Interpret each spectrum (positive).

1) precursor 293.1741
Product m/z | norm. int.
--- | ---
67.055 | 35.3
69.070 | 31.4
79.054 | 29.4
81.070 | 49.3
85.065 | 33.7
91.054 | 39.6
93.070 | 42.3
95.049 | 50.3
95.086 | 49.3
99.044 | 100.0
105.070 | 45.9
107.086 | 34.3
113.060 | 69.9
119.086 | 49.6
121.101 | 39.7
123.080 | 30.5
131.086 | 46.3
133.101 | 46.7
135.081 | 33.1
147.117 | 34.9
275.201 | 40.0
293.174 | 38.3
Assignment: Ion formula C17H25O4+; adduct and structure open. Confidence 1.00. It comes off at 3.2 min.
Peak assignments: m/z 67.055 C5H7+; m/z 69.070 C5H9+; m/z 79.054 C6H7+; m/z 81.070 C6H9+; m/z 85.065 C5H9O+; m/z 91.054 C7H7+; m/z 93.070 C7H9+; m/z 95.049 C6H7O+; m/z 95.086 C7H11+; m/z 99.044 C5H7O2+; m/z 105.070 C8H9+; m/z 107.086 C8H11+; m/z 113.060 C6H9O2+; m/z 119.086 C9H11+; m/z 123.080 C8H11O+; m/z 131.086 C10H11+; m/z 133.101 C10H13+; m/z 135.081 C9H11O+; m/z 147.117 C11H15+; m/z 293.174 precursor

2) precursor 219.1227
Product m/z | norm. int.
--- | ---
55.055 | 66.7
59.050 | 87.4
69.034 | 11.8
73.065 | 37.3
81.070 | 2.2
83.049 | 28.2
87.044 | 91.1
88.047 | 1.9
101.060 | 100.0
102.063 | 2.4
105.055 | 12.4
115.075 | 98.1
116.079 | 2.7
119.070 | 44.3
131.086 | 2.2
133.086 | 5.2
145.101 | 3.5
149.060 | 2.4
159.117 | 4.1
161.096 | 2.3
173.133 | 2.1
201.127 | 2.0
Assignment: Ion C10H19O5+, likely [M+H]+ of C10H18O5; structure open. Confidence 0.99. It comes off at 3.0 min.
Peak assignments: m/z 55.055 C4H7+; m/z 59.050 C3H7O+; m/z 69.034 C4H5O+; m/z 73.065 C4H9O+; m/z 83.049 C5H7O+; m/z 87.044 C4H7O2+; m/z 101.060 C5H9O2+; m/z 105.055 C4H9O3+; m/z 115.075 C6H11O2+; m/z 119.070 C5H11O3+; m/z 133.086 C6H13O3+
Candidates for C10H18O5 [M+H]+, with the chance of each: 3-(3-hydroxypentanoyloxy)pentanoic acid, CCC(O)CC(=O)OC(CC)CC(=O)O, p=4%; methyl 3-(3-hydroxybutanoyloxy)pentanoate, CCC(CC(=O)OC)OC(=O)CC(C)O, p=4%; 3-(3-hydroxyhexanoyloxy)butanoic acid, CCCC(O)CC(=O)OC(C)CC(=O)O, p=4%; something else, p=88%

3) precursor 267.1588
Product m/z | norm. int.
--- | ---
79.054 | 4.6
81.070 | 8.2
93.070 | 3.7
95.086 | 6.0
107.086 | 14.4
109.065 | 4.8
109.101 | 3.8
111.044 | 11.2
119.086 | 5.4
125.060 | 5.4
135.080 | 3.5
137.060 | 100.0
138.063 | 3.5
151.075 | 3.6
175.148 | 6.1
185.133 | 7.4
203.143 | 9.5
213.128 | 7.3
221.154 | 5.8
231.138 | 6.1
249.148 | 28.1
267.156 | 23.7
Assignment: Ion formula C15H23O4+; adduct and structure open. Confidence 1.00. It comes off at 3.0 min.
Peak assignments: m/z 79.054 C6H7+; m/z 81.070 C6H9+; m/z 95.086 C7H11+; m/z 107.086 C8H11+; m/z 109.065 C7H9O+; m/z 111.044 C6H7O2+; m/z 119.086 C9H11+; m/z 125.060 C7H9O2+; m/z 137.060 C8H9O2+; m/z 175.148 C13H19+; m/z 185.133 C14H17+; m/z 203.143 C14H19O+; m/z 213.128 C15H17O+; m/z 221.154 C14H21O2+; m/z 231.138 C15H19O2+; m/z 249.148 C15H21O3+; m/z 267.156 precursor

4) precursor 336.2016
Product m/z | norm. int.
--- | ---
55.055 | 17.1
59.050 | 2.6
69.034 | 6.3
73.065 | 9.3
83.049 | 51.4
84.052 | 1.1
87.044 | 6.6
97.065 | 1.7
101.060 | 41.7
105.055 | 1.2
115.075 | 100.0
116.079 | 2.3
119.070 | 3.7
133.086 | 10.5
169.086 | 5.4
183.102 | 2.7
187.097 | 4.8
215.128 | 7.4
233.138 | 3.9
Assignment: Ion C15H30NO7+, likely [M+NH4]+ of C15H26O7; structure open. Confidence 1.00. It comes off at 3.2 min.
Peak assignments: m/z 55.055 C4H7+; m/z 69.034 C4H5O+; m/z 73.065 C4H9O+; m/z 83.049 C5H7O+; m/z 87.044 C4H7O2+; m/z 101.060 C5H9O2+; m/z 115.075 C6H11O2+; m/z 133.086 C6H13O3+; m/z 169.086 C9H13O3+; m/z 187.097 C9H15O4+; m/z 215.128 C11H19O4+

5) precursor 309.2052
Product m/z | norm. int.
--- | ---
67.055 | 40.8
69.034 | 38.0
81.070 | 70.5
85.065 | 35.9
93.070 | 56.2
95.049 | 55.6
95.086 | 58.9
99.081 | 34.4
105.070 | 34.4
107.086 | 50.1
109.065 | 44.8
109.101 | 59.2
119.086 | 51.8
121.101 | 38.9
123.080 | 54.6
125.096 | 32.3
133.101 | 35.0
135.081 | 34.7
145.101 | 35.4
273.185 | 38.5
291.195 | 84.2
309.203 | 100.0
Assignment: No confident match or formula. It comes off at 3.0 min.

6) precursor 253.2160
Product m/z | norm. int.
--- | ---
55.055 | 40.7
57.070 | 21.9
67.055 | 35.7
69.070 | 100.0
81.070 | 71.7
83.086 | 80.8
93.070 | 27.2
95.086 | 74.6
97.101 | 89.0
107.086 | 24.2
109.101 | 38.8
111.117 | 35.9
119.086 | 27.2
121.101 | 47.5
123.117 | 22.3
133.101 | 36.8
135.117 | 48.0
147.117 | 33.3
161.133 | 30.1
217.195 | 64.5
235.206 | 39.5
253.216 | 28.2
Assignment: Ion formula C16H29O2+; adduct and structure open. Class: Fatty Acyls. Confidence 1.00. It comes off at 3.2 min.
Peak assignments: m/z 55.055 C4H7+; m/z 57.070 C4H9+; m/z 67.055 C5H7+; m/z 69.070 C5H9+; m/z 81.070 C6H9+; m/z 83.086 C6H11+; m/z 93.070 C7H9+; m/z 95.086 C7H11+; m/z 97.101 C7H13+; m/z 107.086 C8H11+; m/z 109.101 C8H13+; m/z 111.117 C8H15+; m/z 119.086 C9H11+; m/z 123.117 C9H15+; m/z 133.101 C10H13+; m/z 135.117 C10H15+; m/z 217.195 C16H25+; m/z 235.206 C16H27O+; m/z 253.216 precursor

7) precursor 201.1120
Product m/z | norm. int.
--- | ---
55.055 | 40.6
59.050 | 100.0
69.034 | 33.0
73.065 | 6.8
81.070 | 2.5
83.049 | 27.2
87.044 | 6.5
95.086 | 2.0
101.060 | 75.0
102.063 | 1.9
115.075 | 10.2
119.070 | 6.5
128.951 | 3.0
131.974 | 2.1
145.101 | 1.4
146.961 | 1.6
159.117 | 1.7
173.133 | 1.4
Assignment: Ion formula C10H17O4+; adduct and structure open. Confidence 1.00. It comes off at 3.0 min.
Peak assignments: m/z 55.055 C4H7+; m/z 59.050 C3H7O+; m/z 69.034 C4H5O+; m/z 73.065 C4H9O+; m/z 83.049 C5H7O+; m/z 87.044 C4H7O2+; m/z 101.060 C5H9O2+; m/z 115.075 C6H11O2+; m/z 119.070 C5H11O3+

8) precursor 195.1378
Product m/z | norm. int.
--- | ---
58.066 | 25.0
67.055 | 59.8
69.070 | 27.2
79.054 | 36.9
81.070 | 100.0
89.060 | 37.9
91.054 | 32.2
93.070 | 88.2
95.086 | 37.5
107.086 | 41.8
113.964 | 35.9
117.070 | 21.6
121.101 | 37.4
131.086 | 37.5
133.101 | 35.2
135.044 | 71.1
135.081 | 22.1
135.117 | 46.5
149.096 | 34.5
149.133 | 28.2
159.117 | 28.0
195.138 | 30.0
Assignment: Ion formula C12H19O2+; adduct and structure open. Confidence 1.00. It comes off at 3.1 min.
Peak assignments: m/z 67.055 C5H7+; m/z 69.070 C5H9+; m/z 79.054 C6H7+; m/z 81.070 C6H9+; m/z 91.054 C7H7+; m/z 93.070 C7H9+; m/z 95.086 C7H11+; m/z 107.086 C8H11+; m/z 117.070 C9H9+; m/z 131.086 C10H11+; m/z 133.101 C10H13+; m/z 135.081 C9H11O+; m/z 135.117 C10H15+; m/z 149.096 C10H13O+; m/z 149.133 C11H17+; m/z 159.117 C12H15+; m/z 195.138 precursor

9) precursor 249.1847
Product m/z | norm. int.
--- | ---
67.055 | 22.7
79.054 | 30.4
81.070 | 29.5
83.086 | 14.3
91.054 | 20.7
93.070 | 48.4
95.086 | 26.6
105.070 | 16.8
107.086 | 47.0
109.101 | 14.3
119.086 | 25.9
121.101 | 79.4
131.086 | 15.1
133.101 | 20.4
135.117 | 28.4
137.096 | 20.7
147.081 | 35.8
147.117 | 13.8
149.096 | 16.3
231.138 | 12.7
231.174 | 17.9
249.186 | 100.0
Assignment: Ion formula C16H25O2+; adduct and structure open. Confidence 1.00. It comes off at 3.1 min.
Peak assignments: m/z 67.055 C5H7+; m/z 79.054 C6H7+; m/z 81.070 C6H9+; m/z 83.086 C6H11+; m/z 91.054 C7H7+; m/z 93.070 C7H9+; m/z 95.086 C7H11+; m/z 105.070 C8H9+; m/z 107.086 C8H11+; m/z 109.101 C8H13+; m/z 119.086 C9H11+; m/z 131.086 C10H11+; m/z 133.101 C10H13+; m/z 135.117 C10H15+; m/z 137.096 C9H13O+; m/z 147.081 C10H11O+; m/z 147.117 C11H15+; m/z 149.096 C10H13O+; m/z 231.174 C16H23O+; m/z 249.186 precursor

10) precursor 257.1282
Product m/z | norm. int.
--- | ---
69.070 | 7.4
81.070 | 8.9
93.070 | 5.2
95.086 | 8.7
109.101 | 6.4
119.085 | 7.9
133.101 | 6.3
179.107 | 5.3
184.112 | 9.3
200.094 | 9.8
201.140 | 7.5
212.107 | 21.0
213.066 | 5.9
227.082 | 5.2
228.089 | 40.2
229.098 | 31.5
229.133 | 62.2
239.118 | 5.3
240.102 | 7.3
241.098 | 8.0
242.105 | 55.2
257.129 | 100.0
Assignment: Ion formula C15H17N2O2+; adduct and structure open. Confidence 1.00. It comes off at 3.0 min.
Peak assignments: m/z 69.070 C5H9+; m/z 81.070 C6H9+; m/z 93.070 C7H9+; m/z 95.086 C7H11+; m/z 109.101 C8H13+; m/z 119.085 C9H11+; m/z 133.101 C10H13+; m/z 179.107 C11H15O2+; m/z 184.112 C13H14N+; m/z 200.094 C12H12N2O+•; m/z 201.140 C13H17N2+; m/z 212.107 C14H14NO+; m/z 213.066 C12H9N2O2+; m/z 227.082 C13H11N2O2+; m/z 228.089 C13H12N2O2+•; m/z 229.098 C13H13N2O2+; m/z 229.133 C14H17N2O+; m/z 239.118 C15H15N2O+; m/z 240.102 C15H14NO2+; m/z 241.098 C14H13N2O2+; m/z 242.105 C14H14N2O2+•; m/z 257.129 precursor

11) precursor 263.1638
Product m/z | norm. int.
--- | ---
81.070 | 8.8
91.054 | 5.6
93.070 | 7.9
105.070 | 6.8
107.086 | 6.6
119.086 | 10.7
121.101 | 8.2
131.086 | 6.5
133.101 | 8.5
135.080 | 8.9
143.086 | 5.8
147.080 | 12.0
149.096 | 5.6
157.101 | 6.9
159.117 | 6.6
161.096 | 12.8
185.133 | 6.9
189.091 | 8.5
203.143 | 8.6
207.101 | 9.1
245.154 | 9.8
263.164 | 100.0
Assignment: Ion formula C16H23O3+; adduct and structure open. Confidence 1.00. It comes off at 3.1 min.
Peak assignments: m/z 81.070 C6H9+; m/z 91.054 C7H7+; m/z 93.070 C7H9+; m/z 105.070 C8H9+; m/z 107.086 C8H11+; m/z 119.086 C9H11+; m/z 131.086 C10H11+; m/z 133.101 C10H13+; m/z 135.080 C9H11O+; m/z 143.086 C11H11+; m/z 147.080 C10H11O+; m/z 149.096 C10H13O+; m/z 157.101 C12H13+; m/z 159.117 C12H15+; m/z 161.096 C11H13O+; m/z 185.133 C14H17+; m/z 189.091 C12H13O2+; m/z 203.143 C14H19O+; m/z 207.101 C12H15O3+; m/z 245.154 C16H21O2+; m/z 263.164 precursor

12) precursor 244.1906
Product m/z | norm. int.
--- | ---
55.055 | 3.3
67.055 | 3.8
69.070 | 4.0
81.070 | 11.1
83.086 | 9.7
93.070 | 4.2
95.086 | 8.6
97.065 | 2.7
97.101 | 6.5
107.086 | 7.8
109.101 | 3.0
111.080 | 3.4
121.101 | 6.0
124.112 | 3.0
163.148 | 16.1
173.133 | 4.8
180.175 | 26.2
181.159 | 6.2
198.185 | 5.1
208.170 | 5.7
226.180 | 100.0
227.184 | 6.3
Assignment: Ion C13H26NO3+, likely [M+H]+ of C13H25NO3; structure open. Class: Fatty Acyls. Confidence 0.99. It comes off at 3.0 min.
Peak assignments: m/z 69.070 C5H9+; m/z 81.070 C6H9+; m/z 83.086 C6H11+; m/z 93.070 C7H9+; m/z 95.086 C7H11+; m/z 97.101 C7H13+; m/z 107.086 C8H11+; m/z 163.148 C12H19+; m/z 173.133 C13H17+; m/z 180.175 C12H22N+; m/z 181.159 C12H21O+; m/z 198.185 C12H24NO+; m/z 208.170 C13H22NO+; m/z 226.180 C13H24NO2+
Candidates for C13H25NO3 [M+H]+, with the chance of each: 13-amino-13-oxotridecanoic acid, NC(=O)CCCCCCCCCCCC(=O)O (in silico), p=21%; something else, p=79%

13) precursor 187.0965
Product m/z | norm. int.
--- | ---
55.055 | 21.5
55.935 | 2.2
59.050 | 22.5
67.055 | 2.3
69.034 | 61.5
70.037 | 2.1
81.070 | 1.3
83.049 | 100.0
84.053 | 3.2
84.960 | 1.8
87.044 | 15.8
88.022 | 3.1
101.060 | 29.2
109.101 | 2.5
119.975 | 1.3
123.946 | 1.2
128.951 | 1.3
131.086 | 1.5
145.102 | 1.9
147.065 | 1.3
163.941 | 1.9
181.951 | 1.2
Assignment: Ion formula C9H15O4+; adduct and structure open. Confidence 1.00. It comes off at 3.0 min.
Peak assignments: m/z 55.055 C4H7+; m/z 59.050 C3H7O+; m/z 69.034 C4H5O+; m/z 83.049 C5H7O+; m/z 87.044 C4H7O2+; m/z 101.060 C5H9O2+

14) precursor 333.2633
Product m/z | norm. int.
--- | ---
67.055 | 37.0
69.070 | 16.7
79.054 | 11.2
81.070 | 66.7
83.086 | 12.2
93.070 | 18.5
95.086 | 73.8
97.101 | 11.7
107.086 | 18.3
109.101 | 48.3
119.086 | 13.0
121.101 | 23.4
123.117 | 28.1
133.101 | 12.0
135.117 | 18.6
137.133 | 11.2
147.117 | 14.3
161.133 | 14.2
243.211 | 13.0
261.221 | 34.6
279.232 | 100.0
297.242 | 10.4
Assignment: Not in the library, but it fragments like 13,14-dihydro Prostaglandin F1-alpha (CCCCCC(O)CCC1C(O)CC(O)C1CCCCCCC(=O)O) offset by -26.0157 = -C2H2. 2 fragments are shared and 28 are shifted. Formula C18H36O5, [M+H]+. Probably C2H2 fewer; the site is not known. Treat the relationship as a lead only. It comes off at 3.0 min.
Peak assignments: m/z 67.055 C5H7+; m/z 69.070 C5H9+; m/z 79.054 C6H7+; m/z 81.070 C6H9+; m/z 83.086 C6H11+; m/z 93.070 C7H9+; m/z 95.086 C7H11+; m/z 97.101 C7H13+; m/z 107.086 C8H11+; m/z 109.101 C8H13+; m/z 119.086 C9H11+; m/z 123.117 C9H15+; m/z 133.101 C10H13+; m/z 135.117 C10H15+; m/z 137.133 C10H17+; m/z 147.117 C11H15+; m/z 161.133 C12H17+; m/z 243.211 C18H27+; m/z 261.221 C18H29O+; m/z 279.232 C18H31O2+; m/z 297.242 C18H33O3+

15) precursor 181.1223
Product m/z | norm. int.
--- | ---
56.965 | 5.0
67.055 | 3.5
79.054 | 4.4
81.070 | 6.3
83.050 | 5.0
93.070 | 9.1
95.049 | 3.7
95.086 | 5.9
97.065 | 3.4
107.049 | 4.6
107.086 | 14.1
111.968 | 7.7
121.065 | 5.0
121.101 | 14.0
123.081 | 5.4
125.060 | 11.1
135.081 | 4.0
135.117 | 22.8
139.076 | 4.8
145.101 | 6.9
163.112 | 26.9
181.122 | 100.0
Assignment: Tentative: Dihydroactinidiolide (C11H16O2, [M+H]+), CC1(C)CCCC2(C)OC(=O)C=C12, or a close isomer. Class: Organoheterocyclic compounds > Benzofurans. It comes off at 3.1 min.
Peak assignments: m/z 67.055 C5H7+; m/z 79.054 C6H7+; m/z 81.070 C6H9+; m/z 93.070 C7H9+; m/z 95.086 C7H11+; m/z 97.065 C6H9O+; m/z 107.049 C7H7O+; m/z 107.086 C8H11+; m/z 121.065 C8H9O+; m/z 123.081 C8H11O+; m/z 125.060 C7H9O2+; m/z 135.117 C10H15+; m/z 139.076 C8H11O2+; m/z 145.101 C11H13+; m/z 163.112 C11H15O+; m/z 181.122 precursor

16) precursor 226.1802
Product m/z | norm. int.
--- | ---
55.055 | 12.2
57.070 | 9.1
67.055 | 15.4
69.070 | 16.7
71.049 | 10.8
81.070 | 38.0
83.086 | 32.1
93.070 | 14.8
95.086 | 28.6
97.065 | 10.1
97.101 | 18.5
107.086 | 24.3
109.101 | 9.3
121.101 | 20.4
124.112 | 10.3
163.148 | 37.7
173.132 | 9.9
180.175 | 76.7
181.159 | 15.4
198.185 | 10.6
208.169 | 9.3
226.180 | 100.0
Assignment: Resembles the [M+H-H2O]+ spectrum of FA 13:1;O2 (m/z 227.1642); the precursor differs by +HN -O. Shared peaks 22, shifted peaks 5. That gives C13H24NO2+. Probably O replaced by NH (such as acid to amide); the site is not known. The link is tentative. Co-elutes with scan 12, which gives this ion as a fragment: possibly formed in the source. It comes off at 3.0 min.
Peak assignments: m/z 55.055 C4H7+; m/z 57.070 C4H9+; m/z 67.055 C5H7+; m/z 69.070 C5H9+; m/z 71.049 C4H7O+; m/z 81.070 C6H9+; m/z 83.086 C6H11+; m/z 93.070 C7H9+; m/z 95.086 C7H11+; m/z 97.065 C6H9O+; m/z 97.101 C7H13+; m/z 107.086 C8H11+; m/z 109.101 C8H13+; m/z 124.112 C8H14N+; m/z 163.148 C12H19+; m/z 180.175 C12H22N+; m/z 181.159 C12H21O+; m/z 226.180 precursor

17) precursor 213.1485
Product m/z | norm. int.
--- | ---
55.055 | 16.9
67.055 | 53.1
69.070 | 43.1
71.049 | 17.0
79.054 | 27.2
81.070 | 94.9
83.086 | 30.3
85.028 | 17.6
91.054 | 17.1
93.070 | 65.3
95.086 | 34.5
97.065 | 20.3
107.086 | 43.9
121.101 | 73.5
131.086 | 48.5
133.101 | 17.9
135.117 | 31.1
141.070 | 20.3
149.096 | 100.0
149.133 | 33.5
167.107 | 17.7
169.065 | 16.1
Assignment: Ion formula C12H21O3+; adduct and structure open. Confidence 1.00. It comes off at 3.1 min.
Peak assignments: m/z 55.055 C4H7+; m/z 67.055 C5H7+; m/z 69.070 C5H9+; m/z 71.049 C4H7O+; m/z 79.054 C6H7+; m/z 81.070 C6H9+; m/z 83.086 C6H11+; m/z 85.028 C4H5O2+; m/z 91.054 C7H7+; m/z 93.070 C7H9+; m/z 95.086 C7H11+; m/z 97.065 C6H9O+; m/z 107.086 C8H11+; m/z 131.086 C10H11+; m/z 133.101 C10H13+; m/z 135.117 C10H15+; m/z 149.096 C10H13O+; m/z 149.133 C11H17+; m/z 167.107 C10H15O2+

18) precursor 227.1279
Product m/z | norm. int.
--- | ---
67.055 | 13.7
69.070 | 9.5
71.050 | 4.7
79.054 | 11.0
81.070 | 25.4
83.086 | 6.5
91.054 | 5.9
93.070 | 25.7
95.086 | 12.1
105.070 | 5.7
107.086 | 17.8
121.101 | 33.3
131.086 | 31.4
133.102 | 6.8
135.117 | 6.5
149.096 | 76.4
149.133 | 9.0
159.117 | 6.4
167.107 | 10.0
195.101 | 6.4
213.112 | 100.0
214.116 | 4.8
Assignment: Ion C12H19O4+, likely [M+H]+ of C12H18O4; structure open. Confidence 0.96. It comes off at 3.1 min.
Peak assignments: m/z 67.055 C5H7+; m/z 69.070 C5H9+; m/z 71.050 C4H7O+; m/z 79.054 C6H7+; m/z 81.070 C6H9+; m/z 83.086 C6H11+; m/z 91.054 C7H7+; m/z 93.070 C7H9+; m/z 95.086 C7H11+; m/z 105.070 C8H9+; m/z 107.086 C8H11+; m/z 131.086 C10H11+; m/z 133.102 C10H13+; m/z 135.117 C10H15+; m/z 149.096 C10H13O+; m/z 149.133 C11H17+; m/z 167.107 C10H15O2+; m/z 195.101 C11H15O3+; m/z 213.112 C11H17O4+

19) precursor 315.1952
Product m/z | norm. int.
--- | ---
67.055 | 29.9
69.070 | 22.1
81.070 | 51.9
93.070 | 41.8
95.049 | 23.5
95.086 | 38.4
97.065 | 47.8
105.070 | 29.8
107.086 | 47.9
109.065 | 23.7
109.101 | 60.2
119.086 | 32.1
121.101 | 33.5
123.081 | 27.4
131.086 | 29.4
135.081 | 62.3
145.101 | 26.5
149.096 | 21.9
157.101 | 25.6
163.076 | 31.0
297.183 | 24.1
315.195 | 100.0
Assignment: Ion formula C20H27O3+; adduct and structure open. Confidence 1.00. It comes off at 3.2 min.
Peak assignments: m/z 67.055 C5H7+; m/z 69.070 C5H9+; m/z 81.070 C6H9+; m/z 93.070 C7H9+; m/z 95.049 C6H7O+; m/z 95.086 C7H11+; m/z 97.065 C6H9O+; m/z 105.070 C8H9+; m/z 107.086 C8H11+; m/z 109.065 C7H9O+; m/z 109.101 C8H13+; m/z 119.086 C9H11+; m/z 123.081 C8H11O+; m/z 131.086 C10H11+; m/z 135.081 C9H11O+; m/z 145.101 C11H13+; m/z 149.096 C10H13O+; m/z 157.101 C12H13+; m/z 163.076 C10H11O2+; m/z 297.183 C20H25O2+; m/z 315.195 precursor

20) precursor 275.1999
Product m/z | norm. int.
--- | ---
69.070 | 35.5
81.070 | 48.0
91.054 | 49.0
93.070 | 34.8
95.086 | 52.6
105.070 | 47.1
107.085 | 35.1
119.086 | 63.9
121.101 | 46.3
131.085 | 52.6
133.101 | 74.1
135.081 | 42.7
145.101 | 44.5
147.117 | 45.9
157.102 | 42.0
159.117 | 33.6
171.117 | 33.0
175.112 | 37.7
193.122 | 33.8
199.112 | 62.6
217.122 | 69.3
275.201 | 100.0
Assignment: Ion formula C18H27O2+; adduct and structure open. Confidence 0.99. It comes off at 3.2 min.
Peak assignments: m/z 69.070 C5H9+; m/z 81.070 C6H9+; m/z 91.054 C7H7+; m/z 93.070 C7H9+; m/z 95.086 C7H11+; m/z 105.070 C8H9+; m/z 107.085 C8H11+; m/z 119.086 C9H11+; m/z 131.085 C10H11+; m/z 133.101 C10H13+; m/z 135.081 C9H11O+; m/z 145.101 C11H13+; m/z 147.117 C11H15+; m/z 157.102 C12H13+; m/z 159.117 C12H15+; m/z 171.117 C13H15+; m/z 175.112 C12H15O+; m/z 193.122 C12H17O2+; m/z 217.122 C14H17O2+; m/z 275.201 precursor

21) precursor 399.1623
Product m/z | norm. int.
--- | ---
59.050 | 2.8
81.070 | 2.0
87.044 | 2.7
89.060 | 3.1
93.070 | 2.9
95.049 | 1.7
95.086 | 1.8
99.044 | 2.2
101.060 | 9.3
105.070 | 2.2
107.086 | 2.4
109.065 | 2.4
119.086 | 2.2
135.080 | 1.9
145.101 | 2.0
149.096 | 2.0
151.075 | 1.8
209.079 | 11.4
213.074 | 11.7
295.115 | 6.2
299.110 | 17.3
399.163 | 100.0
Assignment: Ion C17H28NaO9+, likely [M+Na]+ of C17H28O9; structure open. Confidence 0.91. It comes off at 3.0 min.
Peak assignments: m/z 59.050 C3H7O+; m/z 81.070 C6H9+; m/z 87.044 C4H7O2+; m/z 89.060 C4H9O2+; m/z 93.070 C7H9+; m/z 95.049 C6H7O+; m/z 95.086 C7H11+; m/z 99.044 C5H7O2+; m/z 101.060 C5H9O2+; m/z 105.070 C8H9+; m/z 107.086 C8H11+; m/z 109.065 C7H9O+; m/z 119.086 C9H11+; m/z 135.080 C9H11O+; m/z 145.101 C11H13+; m/z 149.096 C10H13O+; m/z 151.075 C9H11O2+; m/z 209.079 C9H14NaO4+; m/z 213.074 C8H14NaO5+; m/z 295.115 C13H20NaO6+; m/z 299.110 C12H20NaO7+; m/z 399.163 precursor

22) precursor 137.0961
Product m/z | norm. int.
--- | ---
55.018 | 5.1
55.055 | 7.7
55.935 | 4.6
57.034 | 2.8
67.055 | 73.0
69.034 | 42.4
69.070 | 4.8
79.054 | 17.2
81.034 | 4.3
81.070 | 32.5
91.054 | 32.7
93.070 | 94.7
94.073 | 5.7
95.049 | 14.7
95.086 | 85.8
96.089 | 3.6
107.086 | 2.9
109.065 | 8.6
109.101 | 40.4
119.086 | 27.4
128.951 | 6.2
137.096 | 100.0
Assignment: Ion formula C9H13O+; adduct and structure open. Confidence 1.00. It comes off at 3.1 min.
Peak assignments: m/z 55.018 C3H3O+; m/z 55.055 C4H7+; m/z 67.055 C5H7+; m/z 69.034 C4H5O+; m/z 69.070 C5H9+; m/z 79.054 C6H7+; m/z 81.034 C5H5O+; m/z 81.070 C6H9+; m/z 91.054 C7H7+; m/z 93.070 C7H9+; m/z 95.049 C6H7O+; m/z 95.086 C7H11+; m/z 109.065 C7H9O+; m/z 109.101 C8H13+; m/z 119.086 C9H11+; m/z 137.096 precursor

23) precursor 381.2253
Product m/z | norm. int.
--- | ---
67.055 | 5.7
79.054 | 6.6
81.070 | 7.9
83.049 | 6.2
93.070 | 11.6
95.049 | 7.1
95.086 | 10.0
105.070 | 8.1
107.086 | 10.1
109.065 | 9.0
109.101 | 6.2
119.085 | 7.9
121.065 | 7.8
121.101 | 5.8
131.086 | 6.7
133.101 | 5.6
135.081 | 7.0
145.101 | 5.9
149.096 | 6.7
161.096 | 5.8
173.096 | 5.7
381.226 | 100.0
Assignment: Ion C21H33O6+, likely [M+H]+ of C21H32O6; structure open. Confidence 0.81. It comes off at 3.1 min.
Peak assignments: m/z 67.055 C5H7+; m/z 79.054 C6H7+; m/z 81.070 C6H9+; m/z 83.049 C5H7O+; m/z 93.070 C7H9+; m/z 95.049 C6H7O+; m/z 95.086 C7H11+; m/z 105.070 C8H9+; m/z 107.086 C8H11+; m/z 109.065 C7H9O+; m/z 109.101 C8H13+; m/z 119.085 C9H11+; m/z 121.065 C8H9O+; m/z 131.086 C10H11+; m/z 133.101 C10H13+; m/z 135.081 C9H11O+; m/z 145.101 C11H13+; m/z 149.096 C10H13O+; m/z 161.096 C11H13O+; m/z 173.096 C12H13O+; m/z 381.226 precursor

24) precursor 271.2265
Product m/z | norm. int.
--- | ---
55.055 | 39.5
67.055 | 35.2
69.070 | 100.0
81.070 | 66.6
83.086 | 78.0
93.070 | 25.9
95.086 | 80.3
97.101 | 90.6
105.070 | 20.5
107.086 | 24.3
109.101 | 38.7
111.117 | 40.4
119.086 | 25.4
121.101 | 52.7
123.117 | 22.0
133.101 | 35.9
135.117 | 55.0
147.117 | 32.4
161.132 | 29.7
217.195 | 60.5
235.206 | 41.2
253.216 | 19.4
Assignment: Level 3: related to the [M+H]+ ion of 16-hydroxypalmitic acid, O=C(O)CCCCCCCCCCCCCCCO, with -H2 (-2.0157 Da). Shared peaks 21, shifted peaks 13. Ion C16H31O3+, neutral C16H30O3. Most simply two fewer hydrogens (one more ring or double bond), position undetermined. The scaffold is a hypothesis. It comes off at 3.2 min.
Peak assignments: m/z 55.055 C4H7+; m/z 67.055 C5H7+; m/z 69.070 C5H9+; m/z 81.070 C6H9+; m/z 83.086 C6H11+; m/z 93.070 C7H9+; m/z 95.086 C7H11+; m/z 97.101 C7H13+; m/z 105.070 C8H9+; m/z 107.086 C8H11+; m/z 109.101 C8H13+; m/z 111.117 C8H15+; m/z 119.086 C9H11+; m/z 123.117 C9H15+; m/z 133.101 C10H13+; m/z 135.117 C10H15+; m/z 147.117 C11H15+; m/z 217.195 C16H25+; m/z 235.206 C16H27O+; m/z 253.216 C16H29O2+

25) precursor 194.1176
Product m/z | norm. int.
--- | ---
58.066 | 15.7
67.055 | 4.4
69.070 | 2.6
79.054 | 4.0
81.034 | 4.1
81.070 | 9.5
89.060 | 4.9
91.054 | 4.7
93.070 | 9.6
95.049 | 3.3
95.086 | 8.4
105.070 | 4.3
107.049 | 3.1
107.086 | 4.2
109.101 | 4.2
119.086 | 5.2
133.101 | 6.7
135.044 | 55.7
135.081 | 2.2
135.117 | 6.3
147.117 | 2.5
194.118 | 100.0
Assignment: Ion formula C11H16NO2+; adduct and structure open. Confidence 1.00. It comes off at 3.2 min.
Peak assignments: m/z 58.066 C3H8N+; m/z 67.055 C5H7+; m/z 69.070 C5H9+; m/z 79.054 C6H7+; m/z 81.034 C5H5O+; m/z 81.070 C6H9+; m/z 91.054 C7H7+; m/z 93.070 C7H9+; m/z 95.049 C6H7O+; m/z 95.086 C7H11+; m/z 105.070 C8H9+; m/z 107.049 C7H7O+; m/z 107.086 C8H11+; m/z 109.101 C8H13+; m/z 119.086 C9H11+; m/z 133.101 C10H13+; m/z 135.044 C8H7O2+; m/z 135.117 C10H15+; m/z 194.118 precursor
Candidates for C11H16NO2 [M]+, with the chance of each: (4-carboxyphenyl)methyl-trimethylazanium, C[N+](C)(C)Cc1ccc(C(=O)O)cc1, p=30%; something else, p=70%

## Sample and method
Source given for the study: environmental samples
Acquired on: Q Exactive
Preparation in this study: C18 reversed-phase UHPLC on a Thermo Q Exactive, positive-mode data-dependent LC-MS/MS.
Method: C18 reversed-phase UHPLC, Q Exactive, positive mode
Data set: EMP 500 Metabolomics
Accession: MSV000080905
